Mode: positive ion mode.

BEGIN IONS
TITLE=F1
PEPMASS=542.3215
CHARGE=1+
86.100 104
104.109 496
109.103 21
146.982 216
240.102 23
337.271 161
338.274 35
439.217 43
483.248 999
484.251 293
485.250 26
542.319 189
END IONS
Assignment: Ion C26H50NNaO7P+, likely [M+Na]+ of C26H50NO7P; structure open. Class: Glycerophospholipids. Eluted at 6.9 min.
Annotated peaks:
146.982 C2H5NaO4P+
483.248 C23H41NaO7P+ (C3H9N lost)
542.319 C26H50NNaO7P+ precursor

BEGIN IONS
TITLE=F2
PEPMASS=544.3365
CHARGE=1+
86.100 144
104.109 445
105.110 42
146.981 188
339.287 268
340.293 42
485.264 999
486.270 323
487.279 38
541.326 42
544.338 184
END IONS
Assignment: Ion C26H52NNaO7P+, likely [M+Na]+ of C26H52NO7P; structure open. Eluted at 7.3 min.
Annotated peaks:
146.981 C2H5NaO4P+
485.264 C23H43NaO7P+ (C3H9N lost)
544.338 C26H52NNaO7P+ precursor

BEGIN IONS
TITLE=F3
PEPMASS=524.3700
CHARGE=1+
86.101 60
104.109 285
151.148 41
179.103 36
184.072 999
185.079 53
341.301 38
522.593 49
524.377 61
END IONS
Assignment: LPC 18:0, C26H54NO7P, [M+H]+ (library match). Branching and the place of the chain on the backbone are not determined. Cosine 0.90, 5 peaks. Eluted at 7.8 min.
Annotated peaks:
184.072 C5H15NO4P+
185.079 C9H13O4+
341.301 C21H41O3+
524.377 C26H55NO7P+ precursor

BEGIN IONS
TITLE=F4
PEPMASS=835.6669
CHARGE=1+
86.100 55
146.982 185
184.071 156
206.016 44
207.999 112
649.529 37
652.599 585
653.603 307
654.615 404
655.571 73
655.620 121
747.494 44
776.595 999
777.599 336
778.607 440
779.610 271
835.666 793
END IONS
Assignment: [M+Na]+ of SM 42:2;O2, C47H93N2O6P. Eluted at 9.9 min.
Annotated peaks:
776.595 C44H84NNaO6P+ (C3H9N lost)
778.607 C44H86NNaO6P+ (C3H7N lost)
779.610 C43H85N2NaO6P+ (C4H8 lost)
835.666 C47H93N2NaO6P+ precursor

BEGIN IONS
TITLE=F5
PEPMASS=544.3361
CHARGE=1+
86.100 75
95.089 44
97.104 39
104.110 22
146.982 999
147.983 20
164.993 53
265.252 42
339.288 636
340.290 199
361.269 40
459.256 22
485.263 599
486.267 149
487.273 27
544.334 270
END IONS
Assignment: Ion C26H52NNaO7P+, likely [M+Na]+ of C26H52NO7P; structure open. Eluted at 7.2 min.
Annotated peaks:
146.982 C2H5NaO4P+
164.993 C2H7NaO5P+
485.263 C23H43NaO7P+ (C3H9N lost)
544.334 C26H52NNaO7P+ precursor

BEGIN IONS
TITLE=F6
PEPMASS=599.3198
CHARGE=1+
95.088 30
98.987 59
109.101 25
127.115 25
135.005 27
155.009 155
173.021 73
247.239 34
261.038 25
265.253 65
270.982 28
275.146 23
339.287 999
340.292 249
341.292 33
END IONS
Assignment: Ion C27H52O12P+, likely [M+H]+ of C27H51O12P; structure open. Eluted at 7.1 min.
Annotated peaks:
155.009 C3H8O5P+
173.021 C3H10O6P+
265.253 C18H33O+
339.287 C21H39O3+

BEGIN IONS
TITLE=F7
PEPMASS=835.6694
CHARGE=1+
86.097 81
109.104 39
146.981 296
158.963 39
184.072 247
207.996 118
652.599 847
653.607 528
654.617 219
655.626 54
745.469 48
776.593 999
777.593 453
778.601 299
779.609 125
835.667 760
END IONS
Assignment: [M+Na]+ of SM 42:2;O2, C47H93N2O6P. Eluted at 9.4 min.
Annotated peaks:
86.097 C5H12N+
776.593 C44H84NNaO6P+ (C3H9N lost)
777.593 C43H83N2NaO6P+ (C4H10 lost)
778.601 C44H86NNaO6P+ (C3H7N lost)
779.609 C43H85N2NaO6P+ (C4H8 lost)
835.667 C47H93N2NaO6P+ precursor

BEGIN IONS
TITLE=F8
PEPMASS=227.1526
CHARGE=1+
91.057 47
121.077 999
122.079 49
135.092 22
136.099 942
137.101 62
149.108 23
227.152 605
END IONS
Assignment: Ion C15H19N2+, likely [M+H]+ of C15H18N2; structure open. Eluted at 6.5 min.
Annotated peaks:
121.077 C7H9N2+
227.152 C15H19N2+ precursor
Possible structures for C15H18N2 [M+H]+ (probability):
4-N-benzyl-4-N-ethylbenzene-1,4-diamine, CCN(Cc1ccccc1)c1ccc(N)cc1 15%
1-N-benzyl-4-N,4-N-dimethylbenzene-1,4-diamine, CN(C)c1ccc(NCc2ccccc2)cc1 4%
other 81%

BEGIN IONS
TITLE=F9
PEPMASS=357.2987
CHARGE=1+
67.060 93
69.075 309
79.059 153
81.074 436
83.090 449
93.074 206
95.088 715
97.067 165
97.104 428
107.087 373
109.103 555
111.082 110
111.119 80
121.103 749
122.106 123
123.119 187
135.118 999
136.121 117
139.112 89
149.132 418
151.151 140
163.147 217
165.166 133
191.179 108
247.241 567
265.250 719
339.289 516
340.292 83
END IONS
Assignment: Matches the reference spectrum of MG 18:1: C21H40O4, ion [M+H]+. The chain is known only by its carbons and double bonds. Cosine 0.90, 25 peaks. Eluted at 8.8 min.
Annotated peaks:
107.087 C8H11+
109.103 C8H13+
111.082 C7H11O+
111.119 C8H15+
121.103 C9H13+
123.119 C9H15+
135.118 C10H15+
139.112 C9H15O+
149.132 C11H17+
163.147 C12H19+
191.179 C14H23+
247.241 C18H31+
265.250 C18H33O+ (C3H8O3 lost)
339.289 C21H39O3+ (H2O lost)

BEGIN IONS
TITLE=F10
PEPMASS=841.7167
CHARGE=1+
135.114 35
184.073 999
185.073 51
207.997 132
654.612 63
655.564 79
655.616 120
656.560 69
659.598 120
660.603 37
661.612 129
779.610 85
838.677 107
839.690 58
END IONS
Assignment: Level 3: SM 44:2;O2 | C49H97N2O6P | [M+H]+. Sum composition; the individual chains are not resolved. Eluted at 9.7 min.
Annotated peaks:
184.073 C5H15NO4P+
655.616 C41H84O3P+

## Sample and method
Source given for the study: food metagenome
Mass spectrometer: maXis
Preparation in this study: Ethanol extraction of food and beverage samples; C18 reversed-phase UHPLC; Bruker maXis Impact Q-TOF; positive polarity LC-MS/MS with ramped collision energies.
Extract: ethanol
Material: food and beverage
Method: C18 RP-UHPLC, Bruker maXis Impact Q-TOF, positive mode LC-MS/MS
Dataset: Global Foodomics dataset 3500
